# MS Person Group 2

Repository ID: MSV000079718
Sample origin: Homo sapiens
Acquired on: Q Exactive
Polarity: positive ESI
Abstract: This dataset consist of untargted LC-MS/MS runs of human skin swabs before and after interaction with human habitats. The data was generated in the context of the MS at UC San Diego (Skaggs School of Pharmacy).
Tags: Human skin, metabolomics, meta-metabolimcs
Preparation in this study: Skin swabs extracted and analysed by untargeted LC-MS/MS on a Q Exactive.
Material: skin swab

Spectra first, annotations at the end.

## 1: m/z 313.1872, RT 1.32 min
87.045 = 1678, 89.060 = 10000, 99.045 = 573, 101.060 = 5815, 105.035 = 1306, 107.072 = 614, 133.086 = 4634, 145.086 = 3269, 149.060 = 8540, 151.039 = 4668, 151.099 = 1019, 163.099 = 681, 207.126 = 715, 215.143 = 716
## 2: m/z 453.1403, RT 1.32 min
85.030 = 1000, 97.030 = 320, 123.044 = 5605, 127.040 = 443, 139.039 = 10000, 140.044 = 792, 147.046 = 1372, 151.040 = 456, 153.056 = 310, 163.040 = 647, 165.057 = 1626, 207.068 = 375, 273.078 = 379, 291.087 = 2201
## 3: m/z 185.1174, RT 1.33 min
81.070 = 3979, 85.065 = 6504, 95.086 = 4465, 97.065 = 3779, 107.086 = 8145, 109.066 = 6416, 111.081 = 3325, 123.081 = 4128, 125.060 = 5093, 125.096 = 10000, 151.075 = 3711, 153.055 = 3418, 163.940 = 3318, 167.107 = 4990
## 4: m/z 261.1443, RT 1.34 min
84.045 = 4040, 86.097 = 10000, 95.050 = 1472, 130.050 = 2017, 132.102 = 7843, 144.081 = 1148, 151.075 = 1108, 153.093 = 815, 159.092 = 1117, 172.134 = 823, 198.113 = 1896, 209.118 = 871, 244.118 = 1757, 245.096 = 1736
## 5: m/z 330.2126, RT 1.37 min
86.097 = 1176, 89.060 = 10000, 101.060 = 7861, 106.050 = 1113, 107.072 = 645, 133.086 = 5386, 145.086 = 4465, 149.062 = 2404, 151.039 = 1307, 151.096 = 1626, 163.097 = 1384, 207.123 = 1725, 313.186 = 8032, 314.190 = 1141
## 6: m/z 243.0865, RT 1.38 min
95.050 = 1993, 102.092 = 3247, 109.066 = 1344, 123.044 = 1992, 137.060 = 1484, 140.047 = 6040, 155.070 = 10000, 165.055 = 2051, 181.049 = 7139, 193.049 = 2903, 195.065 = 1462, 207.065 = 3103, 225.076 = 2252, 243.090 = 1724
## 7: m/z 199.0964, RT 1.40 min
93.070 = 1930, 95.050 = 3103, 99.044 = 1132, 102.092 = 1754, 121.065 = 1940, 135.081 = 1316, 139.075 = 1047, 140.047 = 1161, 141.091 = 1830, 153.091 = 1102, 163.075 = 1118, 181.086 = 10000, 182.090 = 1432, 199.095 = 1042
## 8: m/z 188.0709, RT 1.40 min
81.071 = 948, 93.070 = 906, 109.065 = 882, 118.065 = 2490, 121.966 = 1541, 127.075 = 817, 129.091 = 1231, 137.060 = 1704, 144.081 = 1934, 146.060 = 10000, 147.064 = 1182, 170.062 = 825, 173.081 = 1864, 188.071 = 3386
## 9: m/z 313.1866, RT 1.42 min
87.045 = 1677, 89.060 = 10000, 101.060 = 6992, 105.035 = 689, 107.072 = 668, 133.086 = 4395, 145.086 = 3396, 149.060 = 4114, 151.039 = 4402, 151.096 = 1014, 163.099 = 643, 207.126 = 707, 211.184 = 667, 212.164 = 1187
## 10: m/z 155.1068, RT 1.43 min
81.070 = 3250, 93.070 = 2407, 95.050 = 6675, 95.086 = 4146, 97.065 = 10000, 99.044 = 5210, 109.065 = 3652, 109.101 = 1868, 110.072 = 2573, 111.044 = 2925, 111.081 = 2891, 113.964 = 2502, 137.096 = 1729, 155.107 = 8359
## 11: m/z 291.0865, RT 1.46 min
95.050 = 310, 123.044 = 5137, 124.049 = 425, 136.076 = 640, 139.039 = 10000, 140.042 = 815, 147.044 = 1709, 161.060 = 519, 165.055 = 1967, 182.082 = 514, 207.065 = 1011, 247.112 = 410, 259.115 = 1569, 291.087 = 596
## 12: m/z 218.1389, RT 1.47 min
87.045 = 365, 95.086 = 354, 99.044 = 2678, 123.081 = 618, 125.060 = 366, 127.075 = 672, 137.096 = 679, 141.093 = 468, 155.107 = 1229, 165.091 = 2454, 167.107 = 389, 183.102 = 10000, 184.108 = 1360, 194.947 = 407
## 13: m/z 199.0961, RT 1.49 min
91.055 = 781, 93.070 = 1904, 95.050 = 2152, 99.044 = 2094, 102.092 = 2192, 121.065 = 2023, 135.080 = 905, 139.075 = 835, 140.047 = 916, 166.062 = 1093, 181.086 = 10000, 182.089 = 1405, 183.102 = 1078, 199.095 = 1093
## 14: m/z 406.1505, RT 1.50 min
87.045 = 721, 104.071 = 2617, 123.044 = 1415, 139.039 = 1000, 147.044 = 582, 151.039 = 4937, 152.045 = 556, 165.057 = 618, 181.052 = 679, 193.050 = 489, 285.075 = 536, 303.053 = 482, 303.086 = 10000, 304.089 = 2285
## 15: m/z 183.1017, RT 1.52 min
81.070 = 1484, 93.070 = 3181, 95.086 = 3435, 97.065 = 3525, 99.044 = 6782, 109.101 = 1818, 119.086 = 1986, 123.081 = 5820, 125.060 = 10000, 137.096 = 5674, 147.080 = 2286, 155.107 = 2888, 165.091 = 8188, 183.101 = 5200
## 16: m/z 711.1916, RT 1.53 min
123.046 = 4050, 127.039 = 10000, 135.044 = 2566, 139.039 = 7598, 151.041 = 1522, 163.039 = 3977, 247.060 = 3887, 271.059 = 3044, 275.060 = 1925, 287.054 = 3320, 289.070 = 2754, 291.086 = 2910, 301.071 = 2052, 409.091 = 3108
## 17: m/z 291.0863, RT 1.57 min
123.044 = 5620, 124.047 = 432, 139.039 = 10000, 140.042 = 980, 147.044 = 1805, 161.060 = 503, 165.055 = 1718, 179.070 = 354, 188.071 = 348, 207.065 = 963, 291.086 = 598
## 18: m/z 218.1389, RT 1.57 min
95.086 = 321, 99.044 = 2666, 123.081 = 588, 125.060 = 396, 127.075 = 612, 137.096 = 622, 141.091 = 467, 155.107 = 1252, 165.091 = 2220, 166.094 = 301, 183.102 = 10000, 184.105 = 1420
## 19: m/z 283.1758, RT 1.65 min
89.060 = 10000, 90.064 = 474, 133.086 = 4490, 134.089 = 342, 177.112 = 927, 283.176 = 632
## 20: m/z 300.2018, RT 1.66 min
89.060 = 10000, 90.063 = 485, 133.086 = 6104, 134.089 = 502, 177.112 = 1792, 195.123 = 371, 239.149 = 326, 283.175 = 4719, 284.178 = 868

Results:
1 (313.1872): Ion C13H29O8+, likely [M+H]+ of C13H28O8; structure open. Likely class: Glycerolipids.
Peaks: 87.045 = C4H7O2+; 89.060 = C4H9O2+; 101.060 = C5H9O2+; 133.086 = C6H13O3+ loss of C7H16O5; 145.086 = C7H13O3+ loss of C6H16O5; 149.060 = C9H9O2+ loss of C4H20O6; 151.039 = C8H7O3+ loss of C5H22O5
2 (453.1403): Neutral formula C21H24O11 ([M+H]+); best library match Catechin 3-O-glucose, SMILES OCC1OC(OC2Cc3c(O)cc(O)cc3OC2c2ccc(O)c(O)c2)C(O)C(O)C1O. Isomers are not excluded.
Peaks: 123.044 = C7H7O2+; 127.040 = C6H7O3+; 139.039 = C7H7O3+; 163.040 = C9H7O3+; 291.087 = C15H15O6+ loss of C6H10O5
3 (185.1174): Ion formula C10H17O3+; adduct and structure open.
Peaks: 81.070 = C6H9+ loss of C4H8O3; 85.065 = C5H9O+ loss of C5H8O2; 95.086 = C7H11+ loss of C3H6O3; 97.065 = C6H9O+ loss of C4H8O2; 107.086 = C8H11+ loss of C2H6O3; 111.081 = C7H11O+ loss of C3H6O2; 123.081 = C8H11O+ loss of C2H6O2; 125.060 = C7H9O2+ loss of C3H8O; 125.096 = C8H13O+ loss of C2H4O2; 151.075 = C9H11O2+ loss of CH6O; 167.107 = C10H15O2+ loss of H2O
4 (261.1443): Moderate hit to gamma-Glutamylleucine, CC(C)CC(NC(=O)CCC(N)C(=O)O)C(=O)O; C11H20N2O5 as [M+H]+. The formula is firmer than the structure.
Peaks: 84.045 = C4H6NO+ loss of C7H15NO4; 86.097 = C5H12N+ loss of C6H9NO5; 130.050 = C5H8NO3+ loss of C6H13NO2; 132.102 = C6H14NO2+ loss of C5H7NO3; 198.113 = C10H16NO3+ loss of CH5NO2; 244.118 = C11H18NO5+ loss of NH3
5 (330.2126): Ion C13H32NO8+, likely [M+NH4]+ of C13H28O8; structure open.
Candidates for C13H28O8 [M+NH4]+, with the chance of each: OCCOCCOCCOCC(O)COCCOCCO (in silico) (0.07); OCCOCCOCCOCCOCC(O)COCCO (in silico) (0.04); pentaerythritol ethoxylate (3/4 EO/OH), OCCOCC(COCCO)(COCCO)COCCO (0.03); other (0.86)
Peaks: 89.060 = C4H9O2+; 101.060 = C5H9O2+; 133.086 = C6H13O3+ loss of C7H19NO5; 145.086 = C7H13O3+ loss of C6H19NO5; 151.039 = C8H7O3+ loss of C5H25NO5; 151.096 = C6H15O4+ loss of C7H17NO4; 163.097 = C7H15O4+ loss of C6H17NO4; 313.186 = C13H29O8+ loss of NH3
6 (243.0865): Ion C11H15O6+, likely [M+H]+ of C11H14O6; structure open.
Candidates for C11H14O6 [M+H]+, with the chance of each: 2,3-dihydroxy-1-(4-hydroxy-3,5-dimethoxyphenyl)propan-1-one, COc1cc(C(=O)C(O)CO)cc(OC)c1O (0.48); methyl 2-hydroxy-2-(4-hydroxy-3,5-dimethoxyphenyl)acetate, COC(=O)C(O)c1cc(OC)c(O)c(OC)c1 (0.04); other (0.48)
Peaks: 95.050 = C6H7O+ loss of C5H8O5; 123.044 = C7H7O2+ loss of C4H8O4; 137.060 = C8H9O2+ loss of C3H6O4; 140.047 = C7H8O3+•; 155.070 = C8H11O3+ loss of C3H4O3; 165.055 = C9H9O3+ loss of C2H6O3; 181.049 = C9H9O4+ loss of C2H6O2; 193.049 = C10H9O4+ loss of CH6O2; 195.065 = C10H11O4+ loss of CH4O2; 207.065 = C11H11O4+ loss of 2 H2O; 225.076 = C11H13O5+ loss of H2O
7 (199.0964): Ion formula C10H15O4+; adduct and structure open.
Peaks: 93.070 = C7H9+ loss of C3H6O4; 95.050 = C6H7O+ loss of C4H8O3; 99.044 = C5H7O2+ loss of C5H8O2; 121.065 = C8H9O+ loss of C2H6O3; 135.081 = C9H11O+ loss of CH2O2 + H2O; 139.075 = C8H11O2+ loss of C2H4O2; 140.047 = C7H8O3+•; 141.091 = C8H13O2+ loss of C2H2O2; 153.091 = C9H13O2+ loss of CH2O2; 163.075 = C10H11O2+ loss of 2 H2O; 181.086 = C10H13O3+ loss of H2O; 199.095 = precursor
8 (188.0709): Ion formula C11H10NO2+; adduct and structure open.
Peaks: 118.065 = C8H8N+ loss of C3H2O2; 144.081 = C10H10N+ loss of CO2; 146.060 = C9H8NO+ loss of C2H2O; 188.071 = precursor
9 (313.1866): Ion C13H29O8+, likely [M+H]+ of C13H28O8; structure open. Likely class: Glycerolipids.
Peaks: 87.045 = C4H7O2+; 89.060 = C4H9O2+; 101.060 = C5H9O2+; 133.086 = C6H13O3+ loss of C7H16O5; 145.086 = C7H13O3+ loss of C6H16O5; 149.060 = C9H9O2+ loss of C4H20O6; 151.039 = C8H7O3+ loss of C5H22O5; 151.096 = C6H15O4+ loss of C7H14O4
10 (155.1068): Ion formula C9H15O2+; adduct and structure open.
Peaks: 81.070 = C6H9+ loss of C3H6O2; 93.070 = C7H9+ loss of C2H6O2; 95.050 = C6H7O+ loss of C3H8O; 95.086 = C7H11+ loss of C2H4O2; 97.065 = C6H9O+ loss of C3H6O; 99.044 = C5H7O2+ loss of C4H8; 109.065 = C7H9O+ loss of C2H6O; 109.101 = C8H13+ loss of CH2O2; 111.044 = C6H7O2+ loss of C3H8; 111.081 = C7H11O+ loss of C2H4O; 137.096 = C9H13O+ loss of H2O; 155.107 = precursor
11 (291.0865): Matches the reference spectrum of epicatechin. Formula C15H14O6, ion [M+H]+, structure O1c2cc(O)cc(O)c2CC(O)C1c1ccc(O)c(O)c1. The spectrum does not separate it from 3`,4,4`,5,7-Pentahydroxyflavan (Oc1cc(O)c2c(c1)OC(c1ccc(O)c(O)c1)CC2O).
Peaks: 95.050 = C6H7O+ loss of C9H8O5; 123.044 = C7H7O2+ loss of C8H8O4; 139.039 = C7H7O3+ loss of C8H8O3; 147.044 = C9H7O2+ loss of C6H8O4; 161.060 = C10H9O2+ loss of C5H6O4; 165.055 = C9H9O3+ loss of C6H6O3; 207.065 = C11H11O4+ loss of C4H4O2; 291.087 = precursor
12 (218.1389): Ion C10H20NO4+, likely [M+NH4]+ of C10H16O4; structure open.
Candidates for C10H16O4 [M+NH4]+, with the chance of each: 6,9-dioxo-decanoic acid, CC(=O)CCC(=O)CCCCC(=O)O (0.18); other (0.82)
Peaks: 99.044 = C5H7O2+ loss of C5H13NO2; 123.081 = C8H11O+ loss of C2H9NO3; 127.075 = C7H11O2+ loss of C3H9NO2; 137.096 = C9H13O+ loss of CH7NO3; 155.107 = C9H15O2+ loss of CH5NO2; 165.091 = C10H13O2+ loss of 2 H2O + NH3; 183.102 = C10H15O3+ loss of H2O + NH3
13 (199.0961): Ion formula C10H15O4+; adduct and structure open.
Peaks: 91.055 = C7H7+ loss of C3H8O4; 93.070 = C7H9+ loss of C3H6O4; 95.050 = C6H7O+ loss of C4H8O3; 99.044 = C5H7O2+ loss of C5H8O2; 121.065 = C8H9O+ loss of C2H6O3; 135.080 = C9H11O+ loss of CH2O2 + H2O; 139.075 = C8H11O2+ loss of C2H4O2; 166.062 = C9H10O3+•; 181.086 = C10H13O3+ loss of H2O; 199.095 = precursor
14 (406.1505): Ion C20H24NO8+, likely [M+H]+ of C20H23NO8; structure open. Likely class: Flavonoids.
Candidates for C20H23NO8 [M+H]+, with the chance of each: O=C(O)CCCNCc1c(O)cc(O)c2c1OC(c1ccc(O)c(O)c1)C(O)C2 (in silico) (0.20); other (0.80)
Peaks: 87.045 = C4H7O2+; 104.071 = C4H10NO2+; 123.044 = C7H7O2+; 139.039 = C7H7O3+; 147.044 = C9H7O2+; 151.039 = C8H7O3+; 193.050 = C10H9O4+; 285.075 = C16H13O5+ loss of C4H11NO3; 303.086 = C16H15O6+ loss of C4H9NO2
15 (183.1017): Ion formula C10H15O3+; adduct and structure open.
Peaks: 81.070 = C6H9+ loss of C4H6O3; 93.070 = C7H9+ loss of C3H6O3; 95.086 = C7H11+ loss of C3H4O3; 97.065 = C6H9O+ loss of C4H6O2; 99.044 = C5H7O2+ loss of C5H8O; 109.101 = C8H13+ loss of C2H2O3; 119.086 = C9H11+ loss of CH2O2 + H2O; 123.081 = C8H11O+ loss of C2H4O2; 125.060 = C7H9O2+ loss of C3H6O; 137.096 = C9H13O+ loss of CH2O2; 147.080 = C10H11O+ loss of 2 H2O; 155.107 = C9H15O2+ loss of CO; 165.091 = C10H13O2+ loss of H2O; 183.101 = precursor
16 (711.1916): Ion C35H35O16+, likely [M+H]+ of C35H34O16; structure open. Likely class: Flavonoids.
Candidates for C35H34O16 [M+H]+, with the chance of each: Oc1cc(O)c2c(c1)OC(c1ccc(O)c(O)c1)C(OC1OCC(O)C(O)C1O)C2c1c(O)cc(O)c2c1OC(c1ccc(O)c(O)c1)C(O)C2 (in silico) (0.16); Oc1cc(O)c2c(c1)OC(c1ccc(O)c(O)c1)C(O)C2c1c(OC2OCC(O)C(O)C2O)cc(O)c2c1OC(c1ccc(O)c(O)c1)C(O)C2 (0.06); other (0.78)
Peaks: 127.039 = C6H7O3+; 135.044 = C8H7O2+; 139.039 = C7H7O3+; 163.039 = C9H7O3+; 247.060 = C13H11O5+; 271.059 = C15H11O5+; 287.054 = C15H11O6+; 289.070 = C15H13O6+; 291.086 = C15H15O6+; 301.071 = C16H13O6+; 409.091 = C22H17O8+
17 (291.0863): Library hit: epicatechin; C15H14O6; [M+H]+; Oc1cc(O)c2c(c1)OC(c1ccc(O)c(O)c1)C(O)C2. Ambiguous: 3`,4,4`,5,7-Pentahydroxyflavan (Oc1cc(O)c2c(c1)OC(c1ccc(O)c(O)c1)CC2O) fits too. May be an in-source fragment of 16.
Peaks: 123.044 = C7H7O2+ loss of C8H8O4; 139.039 = C7H7O3+ loss of C8H8O3; 147.044 = C9H7O2+ loss of C6H8O4; 161.060 = C10H9O2+ loss of C5H6O4; 165.055 = C9H9O3+ loss of C6H6O3; 179.070 = C10H11O3+ loss of C5H4O3; 207.065 = C11H11O4+ loss of C4H4O2; 291.086 = precursor
18 (218.1389): Ion C10H20NO4+, likely [M+NH4]+ of C10H16O4; structure open.
Candidates for C10H16O4 [M+NH4]+, with the chance of each: 6,9-dioxo-decanoic acid, CC(=O)CCC(=O)CCCCC(=O)O (0.18); other (0.82)
Peaks: 99.044 = C5H7O2+ loss of C5H13NO2; 123.081 = C8H11O+ loss of C2H9NO3; 127.075 = C7H11O2+ loss of C3H9NO2; 137.096 = C9H13O+ loss of CH7NO3; 141.091 = C8H13O2+ loss of C2H7NO2; 155.107 = C9H15O2+ loss of CH5NO2; 165.091 = C10H13O2+ loss of 2 H2O + NH3; 183.102 = C10H15O3+ loss of H2O + NH3
19 (283.1758): Level 2: Hexaethylene glycol | C12H26O7 | [M+H]+ | C(O)COCCOCCOCCOCCOCCO May be an in-source fragment of 20.
Peaks: 89.060 = C4H9O2+ from *CCOCCO; 133.086 = C6H13O3+ from *CCOCCOCCO; 177.112 = C8H17O4+ from *CCOCCOCCOCCO; 283.176 = precursor
20 (300.2018): Hexaethylene glycol, OCCOCCOCCOCCOCCOCCO; C12H26O7, [M+NH4]+. No standard was run. Likely class: Organooxygen compounds.
Candidates for C12H26O7 [M+NH4]+, with the chance of each: Hexaethylene glycol, OCCOCCOCCOCCOCCOCCO (0.94); other (0.06)
Peaks: 89.060 = C4H9O2+ from *CCOCCO; 133.086 = C6H13O3+ from *CCOCCOCCO; 283.175 = C12H27O7+ loss of NH3
